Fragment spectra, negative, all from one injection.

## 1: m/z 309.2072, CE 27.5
	59.013/11.60
	99.007/6.00
	111.080/39.50
	137.096/5.40
	151.039/19.90 (C8H7O3-)
	151.076/35.79 (C9H11O2-)
	152.083/29.30 (C9H12O2-•)
	162.104/7.60
	169.123/7.60 (C10H17O2-)
	171.102/17.90 (C9H15O3-)
	183.138/8.20
	193.086/5.10
	197.118/100.00 (C11H17O3-)
	198.121/5.50
	208.110/5.70
	209.154/54.88 (C13H21O2-)
	211.133/23.90 (C12H19O3- loss of C6H10O)
	219.174/5.40 (C15H23O- loss of C3H6O3)
	252.099/9.00
	265.180/13.20 (C16H25O3- loss of C2H4O)
	291.196/33.11 (C18H27O3- loss of H2O)
	309.207/55.62 (C18H29O4- (precursor))
Assignment: Ion formula C18H29O4-; adduct and structure open.

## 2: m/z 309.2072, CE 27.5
	58.005/1.80
	59.013/2.30
	109.065/1.40
	111.080/30.20 (C7H11O-)
	127.075/3.70
	151.112/1.70
	153.128/1.40
	169.122/6.60
	181.123/1.90
	183.137/1.20
	193.123/1.40
	197.118/100.00 (C11H17O3-)
	198.122/5.10
	199.133/4.40 (C11H19O3-)
	211.134/9.30 (C12H19O3- loss of C6H10O)
	227.128/3.30
	263.201/7.90 (C17H27O2- loss of CH2O2)
	265.181/3.00
	273.185/1.50
	291.197/16.70 (C18H27O3- loss of H2O)
	292.202/2.70
	309.207/31.69 (C18H29O4- (precursor))
Assignment: Ion formula C18H29O4-; adduct and structure open.

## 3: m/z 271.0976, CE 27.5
	69.033/2.10
	95.013/8.00
	107.013/4.70
	108.021/3.50 (C6H4O2-•)
	109.029/1.90 (C6H5O2-)
	121.028/1.90 (C7H5O2-)
	125.023/1.50
	138.031/1.80
	195.046/1.90 (C13H7O2- loss of C3H8O2)
	196.052/2.30
	197.060/5.40 (C13H9O2- loss of C3H6O2)
	199.040/1.70 (C12H7O3- loss of C4H8O)
	212.047/3.20 (C13H8O3-•)
	213.055/5.00 (C13H9O3- loss of C3H6O)
	227.071/1.40 (C14H11O3- loss of C2H4O)
	228.079/26.00 (C14H12O3-•)
	229.083/1.90
	240.043/17.80
	241.050/15.91 (C14H9O4- loss of C2H6)
	255.066/23.30 (C15H11O4- loss of CH4)
	256.074/20.50 (C15H12O4-•)
	271.098/100.00 (C16H15O4- (precursor))
Assignment: Ion formula C16H15O4-; adduct and structure open.

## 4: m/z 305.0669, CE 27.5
	83.013/13.90
	97.028/10.80
	99.008/21.30
	109.028/43.51
	111.008/29.30
	121.028/10.70 (C7H5O2-)
	123.008/11.90
	123.044/21.90 (C7H7O2-)
	125.023/52.88 (C6H5O3-)
	137.023/39.70 (C7H5O3-)
	139.003/28.00
	139.039/11.70 (C7H7O3-)
	149.024/10.40 (C8H5O3-)
	161.024/28.71 (C9H5O3-)
	162.031/12.50 (C9H6O3-•)
	165.019/11.30 (C8H5O4-)
	167.034/11.30
	177.055/9.70 (C10H9O3-)
	203.034/9.80 (C11H7O4-)
	219.065/11.80 (C12H11O4- loss of C3H2O3)
	287.056/12.90 (C15H11O6- loss of H2O)
	305.067/100.00 (C15H13O7- (precursor))
Assignment: Ion formula C15H13O7-; adduct and structure open.

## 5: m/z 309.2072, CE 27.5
	59.012/2.00
	97.064/2.80
	113.096/3.20
	115.075/2.60
	141.092/2.30 (C8H13O2-)
	151.075/1.60
	165.127/4.20 (C11H17O-)
	167.143/2.40 (C11H19O-)
	181.123/4.70 (C11H17O2-)
	183.138/1.70
	193.123/2.50 (C12H17O2-)
	195.138/1.70
	209.154/1.70
	211.134/4.80 (C12H19O3- loss of C6H10O)
	221.154/1.90
	240.136/2.60
	247.206/5.10 (C17H27O- loss of CH2O3)
	273.186/3.70 (C18H25O2- loss of 2 H2O)
	281.211/2.10 (C17H29O3- loss of CO)
	291.197/50.78 (C18H27O3- loss of H2O)
	292.200/4.30
	309.207/100.00 (C18H29O4- (precursor))
Assignment: Ion formula C18H29O4-; adduct and structure open. Class: Fatty Acyls.

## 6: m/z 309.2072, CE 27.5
	59.013/6.90
	67.018/1.80
	69.033/1.70
	71.013/1.80
	73.028/1.60
	96.959/2.50
	111.080/3.00
	119.049/5.00 (C8H7O-)
	121.101/9.80 (C9H13-)
	125.096/8.20 (C8H13O-)
	137.096/3.20
	167.143/1.90
	171.102/6.00 (C9H15O3-)
	185.118/11.10 (C10H17O3-)
	197.118/8.80 (C11H17O3-)
	211.133/62.30 (C12H19O3- loss of C6H10O)
	212.137/4.50
	223.133/1.90
	225.148/1.60
	291.197/100.00 (C18H27O3- loss of H2O)
	292.200/9.60
	309.207/10.60 (C18H29O4- (precursor))
Assignment: Ion formula C18H29O4-; adduct and structure open.

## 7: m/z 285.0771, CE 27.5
	182.037/3.50
	183.044/1.40
	199.039/3.30
	210.032/4.80
	211.039/3.80
	211.133/3.50
	214.026/1.10
	226.027/1.40
	227.034/43.60 (C13H7O4- loss of C3H6O)
	228.037/2.70
	238.027/7.60
	239.034/5.10
	242.021/1.20
	253.050/7.70 (C15H9O4- loss of CH4O)
	254.057/3.70
	255.030/98.68
	256.033/7.60
	270.053/100.00 (C15H10O5-•)
	271.057/7.80
	285.077/33.20 (C16H13O5- (precursor))
Assignment: Ion formula C16H13O5-; adduct and structure open.

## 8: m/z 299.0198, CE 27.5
	63.023/4.90
	65.002/3.20
	107.013/3.80
	109.028/5.90
	133.029/9.10
	143.049/3.90
	145.029/2.90
	151.003/2.90
	157.029/3.00
	171.044/7.60
	175.039/4.60
	187.039/4.20
	198.032/2.50
	199.039/16.50 (C12H7O3- loss of C3O4)
	201.019/5.90
	215.035/5.70 (C12H7O4- loss of C3O3)
	226.027/3.40
	227.035/6.80 (C13H7O4- loss of C2O3)
	243.030/7.60 (C13H7O5- loss of C2O2)
	271.025/81.69
	272.028/6.20
	299.020/100.00 (C15H7O7- (precursor))
Assignment: C15H7O7-; most likely C15H8O7 as [M-H]-. No structure assigned.
Structure candidates for C15H8O7 [M-H]-, most likely first: O=c1c2c(O)cc(O)cc2oc2oc3cc(O)c(O)cc3c12 (in silico): 0.12; Demethylwedelolactone, O=c1oc2cc(O)cc(O)c2c2oc3cc(O)c(O)cc3c12: 0.05; Isodemethylwedelolactone, O=c1oc2c(O)cc(O)cc2c2oc3cc(O)c(O)cc3c12: 0.04; something else: 0.79

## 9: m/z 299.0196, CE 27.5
	63.023/5.30
	65.002/4.40
	107.013/4.80
	109.028/4.60
	133.029/9.90
	143.049/3.60
	151.003/5.80
	157.028/2.60
	171.044/7.80
	175.039/4.50
	187.039/4.60
	198.032/3.20
	199.039/13.10 (C12H7O3- loss of C3O4)
	201.019/5.60
	215.034/5.80 (C12H7O4- loss of C3O3)
	226.027/4.20
	227.035/6.90 (C13H7O4- loss of C2O3)
	243.030/8.60 (C13H7O5- loss of C2O2)
	255.030/6.70
	271.025/72.90
	272.029/5.30
	299.020/100.00 (C15H7O7- (precursor))
Assignment: C15H7O7-; most likely C15H8O7 as [M-H]-. No structure assigned.
Structure candidates for C15H8O7 [M-H]-, most likely first: O=c1c2c(O)cc(O)cc2oc2oc3cc(O)c(O)cc3c12 (in silico): 0.12; Demethylwedelolactone, O=c1oc2cc(O)cc(O)c2c2oc3cc(O)c(O)cc3c12: 0.05; Isodemethylwedelolactone, O=c1oc2c(O)cc(O)cc2c2oc3cc(O)c(O)cc3c12: 0.04; something else: 0.79

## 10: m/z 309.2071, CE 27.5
	59.013/1.40
	69.033/2.10
	71.006/2.20
	111.080/33.59
	112.083/2.10
	127.076/2.50
	152.083/3.60
	153.127/1.70
	167.106/1.50
	169.122/5.90 (C10H17O2-)
	183.138/1.90
	197.118/100.00 (C11H17O3-)
	198.121/5.70
	199.132/3.10
	209.154/6.40 (C13H21O2-)
	211.134/10.60 (C12H19O3- loss of C6H10O)
	227.128/2.70
	263.201/5.50 (C17H27O2- loss of CH2O2)
	265.180/3.80
	273.186/2.20
	291.196/20.10 (C18H27O3- loss of H2O)
	309.206/33.69 (C18H29O4- (precursor))
Assignment: Ion formula C18H29O4-; adduct and structure open.

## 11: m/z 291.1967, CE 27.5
	59.012/0.50
	125.059/0.50
	148.089/1.60
	150.104/1.30
	151.112/0.60
	163.112/1.50 (C11H15O-)
	165.128/23.30 (C11H17O-)
	166.131/1.30
	175.112/0.80
	176.120/0.70
	191.143/0.50
	247.206/11.40 (C17H27O- loss of CO2)
	248.210/1.00
	273.186/6.30 (C18H25O2- loss of H2O)
	274.190/0.70
	291.197/100.00 (C18H27O3- (precursor))
Assignment: C18H27O3-; most likely C18H28O3 as [M-H]-. No structure assigned.
Structure candidates for C18H28O3 [M-H]-, most likely first: 8-[3-oxo-2-[(E)-pent-2-enyl]cyclopenten-1-yl]octanoic acid, CCC=CCC1=C(CCCCCCCC(=O)O)CCC1=O: 0.28; 10-OPDA, CCC=CCC1C=CC(=O)C1CCCCCCCC(=O)O: 0.12; CCCCC=CC1CCC(=O)C1CC=CCCCC(=O)O: 0.04; something else: 0.56

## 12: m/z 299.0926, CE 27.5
	59.013/1.40
	117.033/1.80
	145.029/5.60 (C9H5O2-)
	169.028/1.60
	197.024/1.20
	225.019/3.60
	226.027/43.90
	227.031/2.40
	241.050/5.10 (C14H9O4- loss of C3H6O)
	254.022/4.00
	269.046/100.00 (C15H9O5- loss of C2H6)
	270.049/7.40
	271.025/3.30
	284.033/9.90
	284.069/28.81 (C16H12O5-•)
	285.073/1.90
	299.092/44.31 (C17H15O5- (precursor))
Assignment: C17H15O5-; most likely C17H16O5 as [M-H]-. No structure assigned.

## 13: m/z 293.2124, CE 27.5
	57.033/1.90
	59.013/5.60
	71.012/2.20
	71.049/5.40
	87.044/0.90
	87.119/1.00
	89.023/1.40
	97.065/0.90
	113.096/1.50
	161.045/1.00
	195.138/1.20
	209.155/2.70 (C13H21O2- loss of C5H8O)
	211.010/1.50
	221.154/4.20 (C14H21O2- loss of C4H8O)
	223.170/7.90 (C14H23O2- loss of C4H6O)
	231.212/2.80 (C17H27- loss of CH2O3)
	235.170/41.41 (C15H23O2- loss of C3H6O)
	236.105/3.00
	236.173/2.40
	275.202/47.90 (C18H27O2- loss of H2O)
	276.205/4.90
	293.212/100.00 (C18H29O3- (precursor))
Assignment: Ion formula C18H29O3-; adduct and structure open.

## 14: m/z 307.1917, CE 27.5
	57.033/7.40
	59.012/19.70
	71.012/18.30
	83.049/6.80
	85.028/8.90
	97.065/16.60
	111.080/10.40
	135.044/8.50 (C8H7O2-)
	151.112/17.70 (C10H15O-)
	155.107/14.00 (C9H15O2-)
	161.023/11.00
	165.128/15.30 (C11H17O-)
	179.034/8.80 (C9H7O4-)
	181.123/18.80 (C11H17O2-)
	191.107/9.80 (C12H15O2-)
	191.143/8.20 (C13H19O-)
	209.118/44.80 (C12H17O3- loss of C6H10O)
	211.134/7.10 (C12H19O3- loss of C6H8O)
	245.190/29.30 (C17H25O- loss of CH2O3)
	263.201/9.60 (C17H27O2- loss of CO2)
	289.181/43.41 (C18H25O3- loss of H2O)
	307.191/100.00 (C18H27O4- (precursor))
Assignment: C18H27O4-; most likely C18H28O4 as [M-H]-. No structure assigned.

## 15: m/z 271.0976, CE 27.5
	195.044/22.40 (C13H7O2- loss of C3H8O2)
	196.048/1.70
	212.047/1.20
	213.055/34.11 (C13H9O3- loss of C3H6O)
	214.059/2.30
	241.050/95.21 (C14H9O4- loss of C2H6)
	242.054/7.10
	256.074/100.00 (C15H12O4-•)
	257.077/8.30
	271.097/80.91 (C16H15O4- (precursor))
Assignment: Ion formula C16H15O4-; adduct and structure open.

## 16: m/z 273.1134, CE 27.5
	107.049/2.50
	108.021/4.90
	121.028/2.30
	136.016/7.40
	151.039/3.60
	169.065/3.40
	171.081/8.20 (C12H11O-)
	173.060/3.90
	197.060/24.10 (C13H9O2- loss of C3H8O2)
	199.076/8.00 (C13H11O2- loss of C3H6O2)
	200.047/2.40
	201.055/5.40 (C12H9O3- loss of C4H8O)
	214.063/5.40
	215.071/15.00 (C13H11O3- loss of C3H6O)
	224.048/6.10
	225.055/50.10 (C14H9O3- loss of C2H8O)
	226.061/6.00
	243.066/82.08 (C14H11O4- loss of C2H6)
	244.069/5.20
	258.090/100.00 (C15H14O4-•)
	259.093/6.70
	273.113/20.20 (C16H17O4- (precursor))
Assignment: Ion formula C16H17O4-; adduct and structure open.

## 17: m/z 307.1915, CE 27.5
	59.013/13.60
	71.013/6.70
	81.033/6.40
	83.012/6.70
	97.028/5.00
	97.065/5.80
	123.044/7.10
	123.080/5.10
	125.096/16.20 (C8H13O-)
	137.096/9.70
	161.024/7.10 (C9H5O3-)
	163.111/15.00
	179.034/4.40
	185.118/17.70 (C10H17O3-)
	191.143/18.01 (C13H19O-)
	207.102/9.10 (C12H15O3-)
	209.118/24.10 (C12H17O3- loss of C6H10O)
	225.112/11.40 (C12H17O4- loss of C6H10)
	245.191/41.80 (C17H25O- loss of CH2O3)
	289.181/100.00 (C18H25O3- loss of H2O)
	290.184/6.60
	307.191/50.68 (C18H27O4- (precursor))
Assignment: C18H27O4-; most likely C18H28O4 as [M-H]-. No structure assigned.

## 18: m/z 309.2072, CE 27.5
	57.033/9.20
	59.013/6.50
	69.033/3.40
	71.049/6.00
	83.049/6.50
	85.065/5.90
	87.044/3.40
	97.028/6.90
	109.065/6.80
	179.143/3.90 (C12H19O-)
	195.138/33.11 (C12H19O2-)
	196.141/3.00
	205.122/3.20
	221.154/28.71 (C14H21O2- loss of C4H8O2)
	223.134/16.60 (C13H19O3- loss of C5H10O)
	239.165/6.60 (C14H23O3- loss of C4H6O)
	247.206/5.10 (C17H27O- loss of CH2O3)
	251.166/2.90
	273.186/5.20 (C18H25O2- loss of 2 H2O)
	291.197/86.28 (C18H27O3- loss of H2O)
	292.201/8.60
	309.207/100.00 (C18H29O4- (precursor))
Assignment: Ion formula C18H29O4-; adduct and structure open. Class: Fatty Acyls.

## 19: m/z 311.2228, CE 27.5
	59.012/12.81
	71.013/2.60
	89.023/2.40
	99.080/2.50
	113.096/3.50
	119.050/2.50 (C8H7O-)
	129.091/6.50
	135.044/4.20 (C8H7O2-)
	139.112/3.40 (C9H15O-)
	149.045/6.60
	169.123/3.20 (C10H17O2-)
	171.102/18.90 (C9H15O3-)
	181.122/5.30 (C11H17O2-)
	185.118/3.20 (C10H17O3-)
	197.118/8.90 (C11H17O3-)
	199.133/4.90 (C11H19O3-)
	201.112/3.40 (C10H17O4-)
	211.133/15.41 (C12H19O3-)
	251.113/2.80
	275.202/3.20 (C18H27O2- loss of 2 H2O)
	293.212/19.70 (C18H29O3- loss of H2O)
	311.223/100.00 (C18H31O4- (precursor))
Assignment: Ion formula C18H31O4-; adduct and structure open.

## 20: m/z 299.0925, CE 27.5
	59.013/2.00
	117.034/1.60
	145.029/8.30 (C9H5O2-)
	198.032/1.50
	199.040/1.40
	217.003/1.20
	226.027/45.90
	227.031/3.20
	241.050/6.40 (C14H9O4- loss of C3H6O)
	254.022/5.40
	269.046/100.00 (C15H9O5- loss of C2H6)
	270.049/7.70
	271.025/7.00
	284.069/54.79 (C16H12O5-•)
	285.072/3.70
	299.092/24.10 (C17H15O5- (precursor))
Assignment: C17H15O5-; most likely C17H16O5 as [M-H]-. No structure assigned.

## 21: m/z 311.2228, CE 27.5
	57.033/1.80
	59.013/8.00
	83.049/1.70
	99.080/4.30
	113.096/2.60 (C7H13O-)
	129.091/8.40 (C7H13O2-)
	139.112/2.50
	149.045/2.00
	153.128/1.30 (C10H17O-)
	169.123/4.10 (C10H17O2-)
	171.102/4.30 (C9H15O3-)
	181.122/5.00
	183.139/2.80 (C11H19O2-)
	193.123/4.90 (C12H17O2-)
	197.118/14.90 (C11H17O3-)
	199.133/6.00 (C11H19O3-)
	211.133/24.60 (C12H19O3-)
	265.217/1.50 (C17H29O2- loss of CH2O2)
	275.202/2.60 (C18H27O2- loss of 2 H2O)
	293.212/25.20 (C18H29O3- loss of H2O)
	294.216/1.60
	311.223/100.00 (C18H31O4- (precursor))
Assignment: Ion formula C18H31O4-; adduct and structure open.

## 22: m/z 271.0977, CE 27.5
	65.002/2.70
	97.028/1.50
	108.021/3.10
	109.029/5.10 (C6H5O2-)
	121.028/1.20
	124.016/25.20
	125.024/3.50 (C6H5O3-)
	139.039/3.20
	152.011/51.22 (C7H4O4-•)
	153.014/1.80
	165.018/5.60
	173.060/4.10
	195.044/1.20
	209.061/1.70
	210.068/8.30 (C14H10O2-•)
	213.055/2.40 (C13H9O3- loss of C3H6O)
	237.056/1.80
	238.063/13.50 (C15H10O3-•)
	241.050/6.60 (C14H9O4- loss of C2H6)
	253.087/13.31 (C16H13O3- loss of H2O)
	256.074/9.10 (C15H12O4-•)
	271.098/100.00 (C16H15O4- (precursor))
Assignment: Ion formula C16H15O4-; adduct and structure open.

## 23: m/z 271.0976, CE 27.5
	108.021/2.60
	109.028/2.80
	125.023/2.70
	157.065/2.10
	185.060/5.50 (C12H9O2- loss of C4H6O2)
	212.047/1.00
	213.055/11.70 (C13H9O3- loss of C3H6O)
	240.042/3.90
	241.050/100.00 (C14H9O4- loss of C2H6)
	242.054/7.30
	255.066/5.10 (C15H11O4- loss of CH4)
	256.074/68.60 (C15H12O4-•)
	257.077/5.40
	271.098/41.09 (C16H15O4- (precursor))
Assignment: Ion formula C16H15O4-; adduct and structure open.

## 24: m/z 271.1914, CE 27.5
	59.013/1.40
	73.028/0.60
	108.021/1.60
	109.029/1.40 (C6H5O2-)
	125.024/1.30 (C6H5O3-)
	195.045/0.60
	211.170/3.80 (C13H23O2- loss of C2H4O2)
	213.056/1.50
	223.170/1.60 (C14H23O2- loss of CH4O2)
	225.185/0.50
	235.171/0.80
	241.050/2.20
	241.181/22.20 (C14H25O3- loss of CH2O)
	242.184/1.60
	253.181/4.60 (C15H25O3- loss of H2O)
	256.074/2.50
	269.176/1.20
	271.191/100.00 (C15H27O4- (precursor))
Assignment: Ion formula C15H27O4-; adduct and structure open.

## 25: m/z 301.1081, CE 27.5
	93.033/11.00
	95.013/1.70
	107.013/2.60
	108.021/5.40
	121.028/18.99 (C7H5O2-)
	123.008/1.50
	135.044/1.60
	151.003/4.60
	151.039/3.10 (C8H7O3-)
	178.998/1.50
	199.076/2.30 (C13H11O2-)
	209.060/1.70
	211.076/4.70 (C14H11O2- loss of C3H6O3)
	213.091/1.80
	226.063/10.40 (C14H10O3-•)
	227.070/9.60 (C14H11O3- loss of C3H6O2)
	241.087/26.20 (C15H13O3- loss of C2H4O2)
	242.094/34.40 (C15H14O3-•)
	243.098/2.00
	257.118/55.81 (C16H17O3- loss of CO2)
	258.121/4.70
	301.108/100.00 (C17H17O5- (precursor))
Assignment: Ion formula C17H17O5-; adduct and structure open.

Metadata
Study organism: Dioscorea bulbifera
MS platform: Q Exactive
Title: Reference metabolome of Dioscorea bulbifera, several tissues, redundant spectra removed
